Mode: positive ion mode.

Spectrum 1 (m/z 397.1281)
203.071 999 C12H11O3+
175.076 357 C11H11O2+
231.065 336 C13H11O4+
165.055 235 C9H9O3+
165.091 214 C10H13O2+
204.074 135
57.071 77 C4H9+
101.097 74 C6H13O+
199.073 71
353.138 69
378.265 55
83.086 52 C6H11+
233.081 48 C13H13O4+
351.122 48
379.117 46
337.107 46 C20H17O5+ (loss of C2H4O2)
336.160 45
232.069 45
176.080 45
213.128 42 C15H17O+
239.106 42 C16H15O2+
100.113 38
211.112 34
105.071 33
166.058 30
170.046 28
184.074 27
318.149 27
Best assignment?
Ion formula C22H21O7+; adduct and structure open. tR 14.3 min.

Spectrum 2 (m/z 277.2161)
219.175 999 C15H23O+ (loss of C3H6O)
277.216 142 C18H29O2+ (precursor)
81.071 125 C6H9+
220.178 113
95.086 107 C7H11+
163.112 105 C11H15O+
67.055 83 C5H7+
93.071 73 C7H9+
235.169 71 C15H23O2+ (loss of C3H6)
109.102 63 C8H13+
107.086 60 C8H11+
222.149 59
151.112 48 C10H15O+
121.102 43 C9H13+
149.133 42 C11H17+
135.117 40
79.055 40
69.071 39
147.117 36
123.117 36
161.132 34
105.070 33
95.050 32
133.102 29
83.086 28
163.148 27
137.133 23
119.086 21
Identity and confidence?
Ion formula C18H29O2+; adduct and structure open. tR 14.3 min.

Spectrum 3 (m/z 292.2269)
233.190 999 C16H25O+ (loss of C2H5NO)
105.071 229 C8H9+
234.193 189
86.061 73 C4H8NO+
71.087 29
106.074 15
235.196 14
109.102 13
95.086 12
Identity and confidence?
Ion formula C18H30NO2+; adduct and structure open. tR 14.4 min.

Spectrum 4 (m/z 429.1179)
351.050 999 C19H11O7+ (loss of C3H10O2)
327.050 789 C17H11O7+
329.102 435 C18H17O6+
341.066 334 C18H13O7+ (loss of C4H8O2)
355.081 285 C19H15O7+ (loss of C3H6O2)
352.053 233
328.054 155
127.076 147 C7H11O2+
301.071 124 C16H13O6+
330.105 102
311.294 80
95.086 74 C7H11+
81.071 70 C6H9+
342.068 65
383.076 65 C20H15O8+ (loss of C2H6O)
356.085 64
279.232 52
337.253 48
357.279 47
109.102 47 C8H13+
311.056 40
89.061 37
339.087 37
339.268 37
135.117 36
351.164 35
123.117 35
121.102 33
Annotation?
Likely formula C22H20O9 ([M+H]+, ion C22H21O9+). tR 14.4 min.

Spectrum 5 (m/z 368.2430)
133.102 999 C10H13+
189.091 750 C12H13O2+
161.096 602 C11H13O+
221.117 205 C13H17O3+
279.160 154 C16H23O4+ (loss of C4H11NO)
193.123 132 C12H17O2+
134.105 123
115.076 112 C6H11O2+
190.095 92
162.100 85
73.066 76 C4H9O+
101.060 70 C5H9O2+
143.086 65 C11H11+
105.071 60 C8H9+
95.086 56 C7H11+
81.071 48 C6H9+
107.086 45 C8H11+
147.117 40
143.070 39
121.101 38
222.120 36
207.102 35
149.132 35
179.107 34
109.102 33
100.113 32
135.117 31
119.086 31
What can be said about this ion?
Likely formula C20H30O5 ([M+NH4]+, ion C20H34NO5+). tR 14.4 min.

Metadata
Organism or sample type: Fusarium fujikuroi
MS platform: Q Exactive
Run details: treatment: conditioned medium of R. solanacearum ΔrmyA mutant (no ralsolamycin); medium: low-nitrogen ICI medium (6 mM NH4NO3); material: culture extract
Title: Fusarium
Keywords: Co-Culture 10% ICI 100% ICI
Repository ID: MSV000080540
